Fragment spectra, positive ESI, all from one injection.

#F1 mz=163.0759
105.034 / 999 C7H5O+ (C3H6O lost), 163.075 / 688 C10H11O2+ precursor, 95.049 / 78 C6H7O+ (C4H4O lost), 77.038 / 73 C6H5+ (C4H6O2 lost), 106.041 / 61, 137.054 / 49, 91.052 / 41
Ion formula C10H11O2+; adduct and structure open. Possibly formed in the source. (p = 1.00). RT = 177 s

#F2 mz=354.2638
354.264 / 999 C20H36NO4+ precursor, 312.253 / 988 C18H34NO3+ (C2H2O lost), 182.119 / 576, 242.139 / 525 C12H20NO4+, 200.129 / 510 C10H18NO3+, 224.127 / 483 C12H18NO3+, 119.083 / 160, 95.085 / 142 C7H11+, 202.131 / 131, 135.117 / 125 C10H15+, 165.091 / 120 C10H13O2+, 137.100 / 113, 151.145 / 113, 243.142 / 109, 93.068 / 105, 117.067 / 93, 293.179 / 91, 293.195 / 89
Ion formula C20H36NO4+; adduct and structure open. (p = 0.96). RT = 258 s

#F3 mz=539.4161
89.060 / 999 C4H9O2+, 133.086 / 835 C6H13O3+, 177.113 / 394 C8H17O4+, 85.101 / 338 C6H13+, 371.228 / 157 C16H35O9+, 257.242 / 118, 99.117 / 96 C7H15+, 113.133 / 93 C8H17+, 539.418 / 90 C28H59O9+ precursor, 131.073 / 76, 90.061 / 73, 213.219 / 70, 537.296 / 70, 169.194 / 70 C12H25+, 301.276 / 63 C18H37O3+, 87.046 / 60, 117.089 / 60, 221.140 / 54
Likely formula C28H58O9 ([M+H]+, ion C28H59O9+). Class: Organooxygen compounds. (p = 0.94). RT = 287 s.
Ranked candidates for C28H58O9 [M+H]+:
  Octaethylene glycol monododecyl ether, CCCCCCCCCCCCOCCOCCOCCOCCOCCOCCOCCOCCO (0.50)
  something else (0.50)

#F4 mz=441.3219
315.180 / 999 C16H27O6+, 89.059 / 683, 165.092 / 673 C10H13O2+, 133.086 / 564, 439.268 / 526, 121.065 / 443 C8H9O+, 291.231 / 366 C19H31O2+, 209.118 / 297 C12H17O3+, 93.069 / 261, 247.205 / 244 C17H27O+, 91.054 / 170 C7H7+, 87.045 / 139 C4H7O2+, 121.103 / 126, 163.117 / 110, 227.129 / 103 C12H19O4+, 147.082 / 95 C10H11O+, 85.102 / 90 C6H13+, 90.065 / 88
Likely formula C25H44O6 ([M+H]+, ion C25H45O6+). Class: Benzene and substituted derivatives. (p = 0.94). RT = 288 s.
Ranked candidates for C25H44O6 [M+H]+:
  CCCCCCC(C)(C)c1ccc(OCCOCCOCCOCCOCCO)cc1 (0.23)
  CCCCCCCCCc1ccc(OCCOCCOCCOCCOCCO)cc1 (0.22)
  something else (0.55)

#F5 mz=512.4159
89.060 / 999 C4H9O2+, 133.086 / 958 C6H13O3+, 495.391 / 854 C26H55O8+ (NH3 lost), 452.220 / 343, 512.415 / 301 C26H58NO8+ precursor, 177.115 / 289 C11H15NO+•, 509.330 / 281, 496.389 / 234, 327.201 / 227 C14H31O8+, 221.137 / 212 C10H21O5+, 379.192 / 175, 257.250 / 174, 301.275 / 118, 99.117 / 109 C7H15+, 109.102 / 109 C8H13+, 213.226 / 104, 453.223 / 97, 131.086 / 92 C10H11+
Ion formula C26H58NO8+; adduct and structure open. Class: Organooxygen compounds. (p = 0.99). RT = 288 s

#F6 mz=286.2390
240.233 / 999 C15H30NO+ (CH2O2 lost), 286.238 / 361 C16H32NO3+ precursor, 241.236 / 123, 212.238 / 18, 284.263 / 15, 266.254 / 14, 256.269 / 13, 191.178 / 12, 88.076 / 11, 258.241 / 11
Likely formula C16H31NO3 ([M+H]+, ion C16H32NO3+). (p = 0.98). RT = 297 s

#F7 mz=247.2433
247.244 / 999 C18H31+ precursor, 135.117 / 271 C10H15+, 121.101 / 225 C9H13+, 95.085 / 119 C7H11+, 149.132 / 97 C11H17+ (C7H14 lost), 93.070 / 93 C7H9+, 107.085 / 93 C8H11+, 83.086 / 83 C6H11+, 163.150 / 78, 91.053 / 74, 137.133 / 60 C10H17+, 79.054 / 57 C6H7+, 109.098 / 57, 177.165 / 53 C13H21+ (C5H10 lost), 81.068 / 42, 191.176 / 40, 165.167 / 38, 136.121 / 33
Ion formula C18H31+; adduct and structure open. (p = 1.00). RT = 302 s

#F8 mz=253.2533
141.128 / 999 C9H17O+, 253.253 / 839 C17H33O+ precursor, 123.116 / 301 C9H15+, 81.070 / 246 C6H9+, 235.243 / 187 C17H31+ (H2O lost), 109.099 / 183, 97.101 / 182 C7H13+, 95.086 / 117 C7H11+, 142.132 / 85, 137.132 / 78 C10H17+, 111.118 / 68 C8H15+, 169.161 / 66, 179.182 / 48, 85.100 / 47, 112.120 / 37, 86.066 / 27, 193.177 / 26, 98.101 / 23
Ion formula C17H33O+; adduct and structure open. (p = 1.00). RT = 313 s

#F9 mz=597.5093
299.259 / 999 C18H35O3+, 141.128 / 159 C9H17O+, 300.263 / 159, 281.249 / 70 C18H33O2+, 123.117 / 47 C9H15+, 263.237 / 46 C18H31O+, 81.070 / 44 C6H9+, 253.253 / 41 C17H33O+, 245.227 / 31, 83.085 / 31, 95.086 / 30, 97.102 / 28, 111.117 / 20, 109.102 / 19, 107.085 / 17, 142.131 / 16, 301.265 / 14, 235.242 / 14
Ion formula C36H69O6+; adduct and structure open. Class: Fatty Acyls. (p = 1.00). RT = 313 s

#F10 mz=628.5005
611.473 / 999 C32H67O10+ (NH3 lost), 89.059 / 868 C4H9O2+, 628.498 / 801 C32H70NO10+ precursor, 133.087 / 797 C6H13O3+, 177.114 / 694 C11H15NO+•, 415.258 / 363, 612.476 / 330, 285.280 / 313 C18H37O2+, 329.310 / 285 C23H39N+•, 221.140 / 194 C13H19NO2+•, 197.225 / 158 C14H29+, 283.176 / 112 C12H27O7+, 134.089 / 104, 416.249 / 103 C17H38NO10+, 85.101 / 97 C6H13+, 265.167 / 84, 330.309 / 84, 99.118 / 80 C7H15+
Ion formula C32H70NO10+; adduct and structure open. Class: Organooxygen compounds. (p = 0.98). RT = 324 s

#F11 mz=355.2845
355.283 / 999 C21H39O4+ precursor, 263.237 / 610 C18H31O+ (C3H8O3 lost), 245.228 / 344 C18H29+, 337.273 / 232 C21H37O3+ (H2O lost), 95.085 / 167 C7H11+, 109.101 / 140 C8H13+, 123.118 / 135 C9H15+, 81.069 / 123 C6H9+, 246.234 / 77, 264.241 / 73, 121.101 / 63 C9H13+, 135.118 / 61 C10H15+, 97.101 / 60 C7H13+, 137.133 / 60 C10H17+, 83.086 / 59 C6H11+, 175.148 / 55 C13H19+, 119.085 / 54 C9H11+, 163.150 / 51
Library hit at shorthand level: MG 18:2 | C21H38O4 | [M+H]+. The chain is known only by its carbons and double bonds. Class: monoacylglycerol. RT = 326 s

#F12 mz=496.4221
479.396 / 999 C26H55O7+ (NH3 lost), 89.060 / 863, 133.086 / 859, 283.173 / 552, 177.115 / 350, 285.279 / 207, 309.276 / 191, 221.137 / 168, 85.099 / 155, 480.393 / 149 C25H54NO7+ (CH4 lost), 496.424 / 149 C26H58NO7+ precursor, 195.122 / 135 C8H19O5+, 197.230 / 126, 97.103 / 121, 93.069 / 116 C7H9+, 81.071 / 110, 113.135 / 100, 435.377 / 85
Ion formula C26H58NO7+; adduct and structure open. Class: Organooxygen compounds. (p = 0.97). RT = 336 s

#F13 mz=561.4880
263.238 / 999 C18H31O+, 561.489 / 856 C36H65O4+ precursor, 97.101 / 830 C7H13+, 83.085 / 761 C6H11+, 245.228 / 650 C18H29+, 95.086 / 621 C7H11+, 81.070 / 451 C6H9+, 111.117 / 409 C8H15+, 161.134 / 291 C12H17+, 147.119 / 275, 149.132 / 258 C11H17+, 179.145 / 254, 133.103 / 251, 123.117 / 245 C9H15+, 543.478 / 240 C36H63O3+ (H2O lost), 151.113 / 224 C10H15O+, 109.100 / 221 C8H13+, 179.181 / 212 C13H23+
Ion formula C36H65O4+; adduct and structure open. Class: Fatty Acyls. (p = 1.00). RT = 366 s

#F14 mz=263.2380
263.237 / 999 C18H31O+ precursor, 95.085 / 479 C7H11+, 245.225 / 339, 81.070 / 259 C6H9+, 123.117 / 235 C9H15+, 133.102 / 140 C10H13+, 107.089 / 111, 149.130 / 111, 189.170 / 105, 165.163 / 101 C12H21+ (C6H10O lost), 93.070 / 95 C7H9+, 137.132 / 89 C10H17+, 121.100 / 80, 151.111 / 77 C10H15O+, 135.115 / 71, 85.066 / 69, 122.107 / 69, 175.148 / 69 C13H19+ (C5H12O lost)
Ion formula C18H31O+; adduct and structure open. Possibly formed in the source. (p = 0.99). RT = 368 s

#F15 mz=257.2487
257.248 / 999 C16H33O2+ precursor, 85.101 / 358 C6H13+, 89.059 / 302, 103.077 / 199, 97.101 / 158 C7H13+, 121.102 / 146 C9H13+, 145.124 / 129, 135.114 / 108, 107.086 / 102 C8H11+, 83.050 / 82 C5H7O+, 149.131 / 78, 139.114 / 75, 95.083 / 74, 83.086 / 71 C6H11+, 163.153 / 58, 99.114 / 57, 191.166 / 55, 111.112 / 52
Ion formula C16H33O2+; adduct and structure open. Class: Fatty Acyls. (p = 0.99). RT = 392 s.
Ranked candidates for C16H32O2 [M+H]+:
  Methyl pentadecanoate, CCCCCCCCCCCCCCC(=O)OC (0.30)
  something else (0.70)

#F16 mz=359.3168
341.306 / 999 C21H41O3+ (H2O lost), 267.270 / 460 C18H35O+ (C3H8O3 lost), 95.086 / 405 C7H11+, 85.101 / 350 C6H13+, 109.101 / 260 C8H13+, 81.070 / 250 C6H9+, 342.309 / 188, 97.101 / 169 C7H13+, 83.085 / 149 C6H11+, 123.117 / 132 C9H15+, 137.133 / 128 C10H17+, 111.116 / 125 C8H15+, 285.281 / 112 C18H37O2+ (C3H6O2 lost), 268.273 / 94, 99.118 / 89 C7H15+, 125.136 / 69, 113.134 / 67, 249.261 / 65
Tentative: MG 18:0 (C21H42O4, [M+H]+). Belongs to monoacylglycerol. RT = 393 s

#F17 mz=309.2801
263.238 / 999 C18H31O+ (C2H6O lost), 245.227 / 892 C18H29+ (C2H8O2 lost), 109.102 / 605 C8H13+, 81.069 / 493 C6H9+, 95.086 / 469 C7H11+, 149.132 / 403 C11H17+, 97.066 / 324 C6H9O+, 123.118 / 320, 175.148 / 302, 83.083 / 272, 121.099 / 248, 221.228 / 213 C16H29+ (C4H8O2 lost), 111.117 / 197 C8H15+, 264.240 / 193, 246.237 / 191, 98.980 / 184, 165.125 / 180, 163.149 / 177 C12H19+
Likely formula C20H36O2 ([M+H]+, ion C20H37O2+). Class: Fatty Acyls. (p = 0.92). RT = 454 s

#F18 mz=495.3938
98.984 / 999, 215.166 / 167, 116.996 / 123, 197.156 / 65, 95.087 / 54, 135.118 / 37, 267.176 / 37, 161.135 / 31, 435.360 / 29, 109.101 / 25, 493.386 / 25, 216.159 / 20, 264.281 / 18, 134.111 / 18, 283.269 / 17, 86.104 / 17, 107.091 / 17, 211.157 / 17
No confident match or formula. RT = 488 s

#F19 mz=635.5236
337.275 / 999 C21H37O3+, 355.285 / 948 C21H39O4+, 617.514 / 902 C39H69O5+ (H2O lost), 618.520 / 310, 299.261 / 185, 338.280 / 182, 141.129 / 164, 619.522 / 149, 277.219 / 123, 601.524 / 120, 339.294 / 117, 83.085 / 96 C6H11+, 356.293 / 96, 263.241 / 84, 109.102 / 76 C8H13+, 121.102 / 76 C9H13+, 281.244 / 74, 95.084 / 73
Tentative composition C39H71O6+. Another ion of the same compound would help confirm this. (p = 0.63). RT = 508 s

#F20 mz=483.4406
265.254 / 999 C18H33O+, 201.184 / 384 C12H25O2+, 247.243 / 287 C18H31+, 97.100 / 251, 219.197 / 236 C12H27O3+, 135.118 / 212 C10H15+, 183.176 / 185 C12H23O+, 447.419 / 184 C30H55O2+ (2 H2O lost), 266.256 / 147, 95.084 / 134, 283.266 / 124, 85.101 / 115 C6H13+, 149.133 / 107 C11H17+, 109.101 / 89 C8H13+, 121.102 / 86 C9H13+, 139.113 / 83 C9H15O+, 123.112 / 82, 195.174 / 82 C13H23O+
Likely formula C30H58O4 ([M+H]+, ion C30H59O4+). Class: Fatty Acyls. (p = 0.97). RT = 526 s.
Ranked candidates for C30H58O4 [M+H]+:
  10-dodecanoyloxyoctadecanoic acid, CCCCCCCCCCCC(=O)OC(CCCCCCCC)CCCCCCCCC(=O)O (0.16)
  12-dodecanoyloxyoctadecanoic acid, CCCCCCCCCCCC(=O)OC(CCCCCC)CCCCCCCCCCC(=O)O (0.08)
  11-dodecanoyloxyoctadecanoic acid, CCCCCCCCCCCC(=O)OC(CCCCCCC)CCCCCCCCCC(=O)O (0.04)
  FAHFA 30:0, CCCCCCCCCCCC(=O)OC(CCCCCCCCC)CCCCCCCC(=O)O (0.04)
  13-dodecanoyloxyoctadecanoic acid, CCCCCCCCCCCC(=O)OC(CCCCC)CCCCCCCCCCCC(=O)O (0.03)
  something else (0.65)

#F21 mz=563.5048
263.239 / 999 C18H31O+, 97.102 / 662 C7H13+, 245.227 / 585 C18H29+, 83.086 / 519 C6H11+, 81.070 / 411 C6H9+, 265.255 / 369 C18H33O+, 111.118 / 301 C8H15+, 95.085 / 298 C7H11+, 125.133 / 293 C9H17+, 165.128 / 276 C11H17O+, 264.244 / 199, 93.070 / 192 C7H9+, 123.119 / 185, 193.160 / 181, 109.102 / 175 C8H13+, 283.264 / 171 C18H35O2+, 163.150 / 166, 119.087 / 160 C9H11+
Ion formula C36H67O4+; adduct and structure open. Class: Fatty Acyls. (p = 1.00). RT = 564 s

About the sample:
Species: Homo sapiens
MS platform: maXis
Run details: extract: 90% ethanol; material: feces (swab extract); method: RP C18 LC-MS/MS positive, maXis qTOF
Title: AMG 500 antibiotics 09222016
